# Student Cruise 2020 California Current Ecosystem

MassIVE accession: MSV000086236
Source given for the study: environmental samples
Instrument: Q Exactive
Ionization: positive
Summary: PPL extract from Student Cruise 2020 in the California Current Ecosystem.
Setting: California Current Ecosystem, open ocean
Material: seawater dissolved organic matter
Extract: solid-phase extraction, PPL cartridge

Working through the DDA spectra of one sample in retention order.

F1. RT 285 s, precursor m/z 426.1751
strong (>30%): 391.1396 [C20H23O8+ (loss of H2O + NH3)] 409.1477 363.1437 373.1284 [C20H21O7+ (loss of 2 H2O + NH3)] 345.1336 [C19H21O6+ (loss of CH7NO3)] 331.1186 [C18H19O6+ (loss of C2H9NO3)] 313.1071 [C18H17O5+] 377.1237 [C19H21O8+ (loss of CH7NO)]
medium (5-30%): 327.1229 [C19H19O5+ (loss of CH9NO4)] 103.0394 [C4H7O3+] 299.1283 [C18H19O4+] 285.1126 [C17H17O4+] 373.1663 327.1596 303.1234 [C17H19O5+] 394.1516 [C19H24NO8+ (loss of CH4O)] 359.1130 [C19H19O7+ (loss of CH9NO2)] 391.1772 349.1307 97.0288 [C5H5O2+] 241.1227 [C16H17O2+] 317.1386 [C18H21O5+] 345.1706 257.1182 [C16H17O3+] 271.0962 163.0603 [C6H11O5+] 243.1016 [C15H15O3+] 253.1227 [C17H17O2+] 169.0500 [C8H9O4+] 313.1440 [C19H21O4+] 229.1236 [C15H17O2+] 269.1181 [C17H17O3+] 348.1471 408.1662 [C20H26NO8+ (loss of H2O)] 215.1070 [C14H15O2+] 301.1443 [C18H21O4+]
Call: Ion formula C20H28NO9+; adduct and structure open. Confidence 1.00.

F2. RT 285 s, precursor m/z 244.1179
strong (>30%): 212.0917 [C10H14NO4+ (loss of CH4O)] 184.0968 [C9H14NO3+ (loss of C2H4O2)]
medium (5-30%): 124.0759 [C7H10NO+] 156.1019 [C8H14NO2+ (loss of C3H4O3)] 152.0705 [C8H10NO2+ (loss of C3H8O3)]
weak (<5%): 84.0814 81.0705 244.1170 [precursor] 79.0548 141.0911 93.0704 109.0651 150.0911 96.0812
Call: C11H18NO5+; most likely C11H17NO5 as [M+H]+. No structure assigned. Likely class: Carboxylic acids and derivatives. Confidence 0.97.

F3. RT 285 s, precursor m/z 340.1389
strong (>30%): 115.0756 [C6H11O2+] 340.1387 [precursor] 308.1131 [C15H18NO6+ (loss of CH4O)] 101.0601 [C5H9O2+] 322.1287 [C16H20NO6+ (loss of H2O)] 290.1026 [C15H16NO5+ (loss of CH6O2)] 323.1503 262.1078 [C14H16NO4+ (loss of C2H6O3)] 305.1387 280.1545 133.0861 [C6H13O3+] 280.1185 [C14H18NO5+ (loss of C2H4O2)] 202.0860 [C12H12NO2+] 305.1022 [C16H17O6+ (loss of H2O + NH3)] 323.1125 [C16H19O7+ (loss of NH3)] 248.0912 230.0813 [C13H12NO3+]
medium (5-30%): 322.1655 259.1328 276.0835 234.1130 [C13H16NO3+] 204.1018 [C12H14NO2+] 308.1495 287.1278 220.0962 294.1346 [C15H20NO5+ (loss of CH2O2)] 277.1434 277.1070 [C15H17O5+ (loss of CH5NO2)] 99.0445 [C5H7O2+] 262.1443 [C15H20NO3+ (loss of CH2O4)] 248.1286 [C14H18NO3+ (loss of C2H4O4)] 202.1221 217.0866 [C13H13O3+] 246.1124 [C14H16NO3+ (loss of C2H6O4)] 189.0912 [C12H13O2+] 217.1226 [C14H17O2+]
Call: Ion formula C16H22NO7+; adduct and structure open. Confidence 1.00.

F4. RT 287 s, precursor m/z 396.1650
strong (>30%): 361.1282 [C19H21O7+ (loss of H2O + NH3)] 379.1396 [C19H23O8+ (loss of NH3)] 361.1657 333.1334 [C18H21O6+ (loss of CH5NO2)] 396.1648 [precursor] 158.0600 [C10H8NO+] 315.1227 [C18H19O5+ (loss of CH7NO3)] 364.1402 [C18H22NO7+ (loss of CH4O)] 379.1778 315.1591 343.1544 343.1173 378.1572
medium (5-30%): 301.1076 [C17H17O5+ (loss of C2H9NO3)] 318.1350 [C17H20NO5+ (loss of C2H6O3)] 255.1021 [C16H15O3+] 287.1282 [C17H19O4+] 111.0445 [C6H7O2+] 227.1070 [C15H15O2+] 99.0445 [C5H7O2+] 241.1230 [C16H17O2+] 271.1329 [C17H19O3+] 273.1126 [C16H17O4+] 297.1480 319.1195 [C17H19O6+ (loss of C2H7NO2)] 269.1175 [C17H17O3+] 301.1432 83.0498 [C5H7O+] 347.1153 297.1111 336.1451 [C17H22NO6+ (loss of C2H4O2)] 229.1219 346.1314 257.1177 [C16H17O3+] 304.1189 [C16H18NO5+ (loss of C3H8O3)] 125.0597 [C7H9O2+]
Call: Ion formula C19H26NO8+; adduct and structure open. Confidence 0.99.

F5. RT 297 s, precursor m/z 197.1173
strong (>30%): 179.1066 [C11H15O2+ (loss of H2O)] 197.1172 [precursor] 135.1169 [C10H15+ (loss of CH2O3)] 133.1013 [C10H13+ (loss of CH2O2 + H2O)] 107.0859 [C8H11+ (loss of C3H6O3)]
medium (5-30%): 161.0961 [C11H13O+ (loss of 2 H2O)] 137.0597 [C8H9O2+ (loss of C3H8O)] 165.0546 93.0704 [C7H9+] 137.0961 [C9H13O+ (loss of C2H4O2)] 109.0651 [C7H9O+ (loss of C4H8O2)] 105.0702 [C8H9+ (loss of C3H8O3)] 91.0547 [C7H7+] 95.0496 [C6H7O+] 151.1117 [C10H15O+ (loss of CH2O2)] 119.0857 [C9H11+ (loss of C2H6O3)] 121.0650 [C8H9O+ (loss of C3H8O2)]
weak (<5%): 81.0705 [C6H9+] 109.1015 [C8H13+ (loss of C3H4O3)] 123.0806 [C8H11O+ (loss of C3H6O2)] 95.0860 [C7H11+] 123.0442 [C7H7O2+ (loss of C4H10O)] 79.0548 [C6H7+] 151.0755 [C9H11O2+ (loss of C2H6O)] 119.0493 [C8H7O+ (loss of C3H10O2)] 183.0648 123.1169 [C9H15+ (loss of C2H2O3)] 141.0548 135.0812 [C9H11O+ (loss of C2H6O2)] 125.0600 133.0651
Call: Neutral formula C11H16O3 ([M+H]+); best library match Loliolide, SMILES CC1(C)CC(O)CC2(C)OC(=O)C=C12. (Organoheterocyclic compounds / Benzofurans)

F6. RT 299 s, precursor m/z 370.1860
strong (>30%): 335.1496 [C18H23O6+ (loss of H2O + NH3)] 353.1603 [C18H25O7+ (loss of NH3)] 335.1124 317.1387 [C18H21O5+ (loss of 2 H2O + NH3)] 353.1229 289.1437 [C17H21O4+ (loss of CH7NO3)] 338.1238 307.1179 [C16H19O6+ (loss of C2H9NO)] 271.1334 [C17H19O3+ (loss of CH9NO4)] 289.1075 [C16H17O5+ (loss of C2H11NO2)] 307.1545 [C17H23O5+ (loss of CH5NO2)]
medium (5-30%): 275.1280 [C16H19O4+ (loss of C2H9NO3)] 275.0919 [C15H15O5+ (loss of C3H13NO2)] 257.1174 [C16H17O3+] 229.0863 229.1220 [C15H17O2+] 247.0958 261.1129 [C15H17O4+] 243.1380 [C16H19O2+] 321.0975 320.1138 317.1021 352.1379 321.1368 292.1197 [C15H18NO5+ (loss of C3H10O2)] 203.1070 [C13H15O2+] 299.1282 [C18H19O4+ (loss of H9NO3)] 293.1027 [C15H17O6+ (loss of C3H11NO)] 257.0814 [C15H13O4+] 215.1069 247.1335 [C15H19O3+] 201.0912 [C13H13O2+] 243.1019 [C15H15O3+] 303.1232 [C17H19O5+ (loss of CH9NO2)] 278.1031 310.1296 [C15H20NO6+ (loss of C3H8O)]
Call: Ion formula C18H28NO7+; adduct and structure open. Confidence 1.00.

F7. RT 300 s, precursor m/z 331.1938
strong (>30%): 331.1951 [precursor]
medium (5-30%): 81.0705 [C6H9+] 93.0704 [C7H9+] 173.1326 [C13H17+] 95.0860 [C7H11+] 107.0859 [C8H11+] 135.0805 [C9H11O+] 123.1171 [C9H15+] 121.0650 [C8H9O+] 121.1014 [C9H13+] 95.0497 [C6H7O+] 105.0703 [C8H9+] 129.0734 [C7H13S+] 131.0855 [C10H11+] 163.0755 [C10H11O2+]
weak (<5%): 187.1481 [C14H19+] 103.0394 [C4H7O3+] 119.0856 [C9H11+] 109.0653 [C7H9O+] 79.0550 [C6H7+] 145.1010 [C11H13+] 83.0861 [C6H11+] 181.0858 [C10H13O3+] 235.0965 91.0547 [C7H7+] 153.0911 [C9H13O2+] 177.0912 [C11H13O2+] 195.1017 [C11H15O3+] 299.1043 193.0859 115.0393 [C5H7O3+] 169.0861 [C9H13O3+] 151.0755 [C9H11O2+] 149.1322 [C11H17+] 175.0752 [C11H11O2+] 221.0803
Call: Level 4: C17H30O4S | [M+H]+.

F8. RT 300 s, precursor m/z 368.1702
strong (>30%): 333.1335 [C18H21O6+ (loss of H2O + NH3)] 351.1445 [C18H23O7+ (loss of NH3)] 368.1707 [precursor] 351.1812 336.1082 315.1595 305.1385 [C17H21O5+ (loss of CH5NO2)] 315.1227 [C18H19O5+ (loss of 2 H2O + NH3)] 336.1448 [C17H22NO6+ (loss of CH4O)] 333.1703 287.1281 [C17H19O4+ (loss of CH7NO3)] 305.1751 350.1610 [C18H24NO6+ (loss of H2O)] 287.1642
medium (5-30%): 318.0978 229.1221 [C15H17O2+] 273.1125 [C16H17O4+ (loss of C2H9NO3)] 350.1250 227.1068 [C15H15O2+] 245.1175 [C15H17O3+] 262.1087 [C14H16NO4+] 308.1137 [C15H18NO6+ (loss of C3H8O)] 259.1335 [C16H19O3+] 319.1216 290.1041 [C15H16NO5+ (loss of C3H10O2)] 241.1223 [C16H17O2+] 304.1193 [C16H18NO5+ (loss of C2H8O2)] 308.1502 [C16H22NO5+ (loss of C2H4O2)] 318.1349 [C17H20NO5+ (loss of CH6O2)] 333.0970 269.1523 276.1244 [C15H18NO4+ (loss of C3H8O3)] 290.1394 [C16H20NO4+ (loss of C2H6O3)] 269.1177 [C17H17O3+ (loss of CH9NO4)] 173.0958 [C12H13O+] 291.1238 [C16H19O5+ (loss of C2H7NO2)]
Call: Ion formula C18H26NO7+; adduct and structure open. Confidence 1.00.

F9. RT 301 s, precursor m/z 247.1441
strong (>30%): 202.1227 [C13H16NO+ (loss of CH3NO)] 247.1446 [precursor] 230.1176 [C14H16NO2+ (loss of NH3)]
medium (5-30%): 215.1180 [C13H15N2O+ (loss of CH4O)] 174.0916 [C11H12NO+ (loss of C3H7NO)] 212.1073 [C14H14NO+ (loss of H2O + NH3)] 174.1277 [C12H16N+ (loss of C2H3NO2)] 169.0863 176.1071 [C11H14NO+ (loss of C3H5NO)] 147.0551 [C8H7N2O+] 159.1165 [C12H15+ (loss of C2H4N2O2)] 137.0599 [C8H9O2+] 188.1070 [C12H14NO+ (loss of C2H5NO)]
weak (<5%): 173.0837 95.0495 [C6H7O+] 187.1094 197.0812 109.0652 [C7H9O+] 131.0859 [C10H11+] 173.1087 [C11H13N2+ (loss of C3H6O2)] 229.1368 155.0698 187.0739 159.0800 124.0863 148.1118 81.0705 202.0857 200.0951 95.0861 151.0755 170.0890 91.0549 127.0753 184.1131 113.0600
Call: Ion formula C14H19N2O2+; adduct and structure open. Confidence 1.00.

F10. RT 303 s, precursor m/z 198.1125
strong (>30%): 124.0759 [C7H10NO+ (loss of C3H6O2)] 198.1124 [precursor]
medium (5-30%): 138.0914 [C8H12NO+ (loss of C2H4O2)] 166.0863 [C9H12NO2+ (loss of CH4O)] 152.1070 [C9H14NO+ (loss of CH2O2)] 110.0605 [C6H8NO+ (loss of C4H8O2)]
weak (<5%): 96.0813 121.0651 95.0861 170.1176 180.1377 149.0601 95.0496 93.0705 112.0761 180.1018 120.0810 123.0807 148.0758 113.0602 79.0548 153.0912 81.0706 110.0971
Call: C10H16NO3+; most likely C10H15NO3 as [M+H]+. No structure assigned. Confidence 0.73.

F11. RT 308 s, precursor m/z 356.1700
strong (>30%): 321.1334 [C17H21O6+ (loss of H2O + NH3)] 339.1432 275.1278 [C16H19O4+ (loss of CH7NO3)] 303.1229 [C17H19O5+ (loss of 2 H2O + NH3)] 293.1383 [C16H21O5+ (loss of CH5NO2)] 261.1124 [C15H17O4+ (loss of C2H9NO3)] 307.1183 [C16H19O6+ (loss of CH7NO)] 215.1068 [C14H15O2+]
medium (5-30%): 289.1073 [C16H17O5+ (loss of CH9NO2)] 356.1734 [precursor] 243.1017 [C15H15O3+] 233.1170 [C14H17O3+] 247.0967 [C14H15O4+] 282.1704 [C15H24NO4+ (loss of C2H2O3)] 140.1070 279.1232 [C15H19O5+ (loss of C2H7NO2)] 303.1588 257.1172 [C16H17O3+ (loss of CH9NO4)] 229.1220 [C15H17O2+] 219.1016 [C13H15O3+] 321.1696 324.1462 324.1077 201.0911 321.0968 247.1324 173.0959 [C12H13O+] 93.0703 [C7H9+] 189.0909 [C12H13O2+] 231.1373 187.1115 [C13H15O+] 278.1041 [C14H16NO5+ (loss of C3H10O2)] 228.1236 [C11H18NO4+] 217.1218 205.1224 [C13H17O2+] 145.1012 [C11H13+]
Call: Ion formula C17H26NO7+; adduct and structure open. Confidence 1.00.

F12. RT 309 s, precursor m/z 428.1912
strong (>30%): 393.1547 [C20H25O8+ (loss of H2O + NH3)] 375.1440 [C20H23O7+ (loss of 2 H2O + NH3)] 347.1492 [C19H23O6+ (loss of CH7NO3)] 411.1705 333.1336 [C18H21O6+ (loss of C2H9NO3)] 315.1230 [C18H19O5+] 361.1288 [C19H21O7+ (loss of CH9NO2)] 287.1281 [C17H19O4+] 329.1388 [C19H21O5+ (loss of CH9NO4)] 379.1404 [C19H23O8+ (loss of CH7NO)] 365.1604 [C19H25O7+ (loss of CH5NO2)] 393.1157 269.1176 [C17H17O3+]
medium (5-30%): 273.1125 301.1075 [C17H17O5+] 351.1448 [C18H23O7+ (loss of C2H7NO2)] 301.1441 [C18H21O4+] 255.1015 319.1179 [C17H19O6+] 245.1171 [C15H17O3+] 127.0390 [C6H7O3+] 428.1925 [precursor] 227.1070 [C15H15O2+] 287.0919 343.1180 [C19H19O6+ (loss of CH11NO3)] 365.1225 347.1121 259.0965 241.1225 259.1330 [C16H19O3+] 333.0968 305.1389 [C17H21O5+] 357.1332 [C20H21O6+ (loss of H9NO3)] 215.1064 [C14H15O2+] 231.1010 243.1016
Call: C20H30NO9+; most likely C20H26O9 as [M+NH4]+. No structure assigned. Confidence 0.98.

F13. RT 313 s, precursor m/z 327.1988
strong (>30%): 327.1992 [precursor] 141.0368 [C7H9OS+] 309.1884 [C18H29O2S+ (loss of H2O)] 97.0111 [C5H5S+] 111.0266 [C6H7S+]
medium (5-30%): 145.1011 [C11H13+] 173.0630 [C8H13O2S+] 277.1641 131.0856 [C10H11+] 171.0474 [C8H11O2S+] 249.1672 [C16H25S+ (loss of C2H6O3)] 241.1256 [C13H21O2S+ (loss of C5H10O)] 235.1516 [C15H23S+ (loss of C3H8O3)] 201.1638 [C15H21+] 95.0860 [C7H11+] 113.0422 [C6H9S+] 81.0704 [C6H9+] 119.0857 [C9H11+] 107.0858 [C8H11+] 133.1013 [C10H13+] 159.1167 [C12H15+] 105.0702 [C8H9+] 249.1116 123.1169 [C9H15+] 109.1014 [C8H13+] 93.0703 [C7H9+] 203.1068 215.1792 [C16H23+] 295.1725 231.1014 147.1168 [C11H15+] 189.0906 209.0993 [C12H17OS+] 79.0548 [C6H7+] 121.1013 [C9H13+] 91.0547 [C7H7+]
Call: Ion formula C18H31O3S+; adduct and structure open. Confidence 0.95.

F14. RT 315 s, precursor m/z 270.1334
strong (>30%): 196.0968 [C10H14NO3+ (loss of C3H6O2)]
medium (5-30%): 270.1324 [precursor] 136.0757 [C8H10NO+] 238.1071 210.1123 [C11H16NO3+ (loss of C2H4O2)] 154.0862 [C8H12NO2+] 180.1017 [C10H14NO2+ (loss of C3H6O3)]
weak (<5%): 178.0857 164.0700 124.0759 253.1064 193.0858 182.0809 206.0809 152.1068 252.1228 221.0807 150.0910 105.0701 122.0603 235.0961 108.0811 168.1014 133.0649 165.0910 224.1272 207.1016 207.0654 161.0598 253.1431 192.0997 93.0705 220.0954
Call: Ion formula C13H20NO5+; adduct and structure open. Confidence 1.00.

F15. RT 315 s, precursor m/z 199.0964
strong (>30%): 139.0753 [C8H11O2+ (loss of C2H4O2)] 121.0649 [C8H9O+ (loss of C2H6O3)] 167.0702 [C9H11O3+ (loss of CH4O)] 93.0703 [C7H9+] 185.0808 [C9H13O4+ (loss of CH2)] 123.0806 [C8H11O+ (loss of C2H4O3)]
medium (5-30%): 149.0597 [C9H9O2+ (loss of CH6O2)] 111.0807 [C7H11O+ (loss of C3H4O3)] 95.0860 [C7H11+] 97.0652 [C6H9O+] 91.0547 [C7H7+] 95.0496 [C6H7O+] 105.0701 [C8H9+ (loss of C2H6O4)] 125.0598 [C7H9O2+ (loss of C3H6O2)] 181.0860 [C10H13O3+ (loss of H2O)] 111.0443 [C6H7O2+ (loss of C4H8O2)]
weak (<5%): 107.0858 [C8H11+ (loss of C2H4O4)] 125.0961 [C8H13O+ (loss of C2H2O3)] 79.0548 [C6H7+] 121.1012 181.1222 153.0910 139.1112 139.0395 137.0961 199.0958 [precursor] 81.0705 107.0494 85.0289 135.0807 109.1015 83.0497 109.0650 167.1061 163.1116 163.0755
Call: C10H15O4+; most likely C10H14O4 as [M+H]+. No structure assigned. Confidence 0.95.

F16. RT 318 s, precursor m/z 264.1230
strong (>30%): 204.1019 [C12H14NO2+ (loss of C2H4O2)] 264.1229 [precursor]
medium (5-30%): 186.0912 [C12H12NO+ (loss of C2H6O3)]
weak (<5%): 232.0964 160.0754 246.1129 183.0653 228.1712 180.1017 122.0602 197.0809 155.0702 219.1012 101.0601 232.1321 177.0910 85.0654 218.1167 246.1486 176.1061 250.0708 158.1540 169.0858 220.0974 190.0856
Call: Ion formula C14H18NO4+; adduct and structure open. Confidence 1.00.

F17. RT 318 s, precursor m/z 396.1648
strong (>30%): 309.1571 [C16H23NO5+•] 361.1279 379.1387 361.1658 379.1771 333.1335 [C18H21O6+ (loss of CH5NO2)] 364.1401 [C18H22NO7+ (loss of CH4O)] 343.1545 396.1593 315.1597 315.1226
medium (5-30%): 301.1075 [C17H17O5+ (loss of C2H9NO3)] 287.1280 [C17H19O4+] 378.1530 333.1703 318.1355 [C17H20NO5+ (loss of C2H6O3)] 343.1170 301.1440 [C18H21O4+ (loss of CH5NO4)] 255.1387 [C17H19O2+] 273.1128 [C16H17O4+] 297.1488 157.1013 [C12H13+] 230.0813 [C13H12NO3+] 347.1121 241.1228 [C16H17O2+] 258.1139 [C15H16NO3+] 319.1186 [C17H19O6+ (loss of C2H7NO2)] 269.1174 [C17H17O3+] 227.1070 [C15H15O2+] 255.1029 [C16H15O3+] 229.1220 [C15H17O2+] 83.0498 [C5H7O+] 213.0920 [C14H13O2+] 111.0447 [C6H7O2+] 215.1072 [C14H15O2+] 304.1191 [C16H18NO5+ (loss of C3H8O3)]
Call: Ion formula C19H26NO8+; adduct and structure open. Confidence 0.98.

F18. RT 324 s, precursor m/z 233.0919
strong (>30%): 233.0926 [precursor] 147.0553 [C8H7N2O+ (loss of C4H6O2)]
medium (5-30%): 87.0446 [C4H7O2+] 215.0830 [C12H11N2O2+ (loss of H2O)] 161.0710 [C9H9N2O+ (loss of C3H4O2)]
weak (<5%): 173.0958 201.0661 [C11H9N2O2+ (loss of CH4O)] 145.1012 [C11H13+ (loss of CN2O3)] 159.0801 [C11H11O+ (loss of CH2N2O2)] 75.0447 [C3H7O2+] 188.1066 159.1168 187.1108 173.0591 131.0856 [C10H11+] 141.0548 [C7H9O3+ (loss of C5H4N2)] 105.0704 [C8H9+] 145.0647 [C10H9O+ (loss of C2H4N2O2)] 187.0749 117.0700 119.0857 173.1328 205.1205 95.0493 215.1060 91.0544 169.0861 216.1018 109.0648 143.0339 133.1010 79.0546 135.0801 147.0801 129.0698 201.0915
Call: C12H13N2O3+; most likely C12H12N2O3 as [M+H]+. No structure assigned. Confidence 0.96.
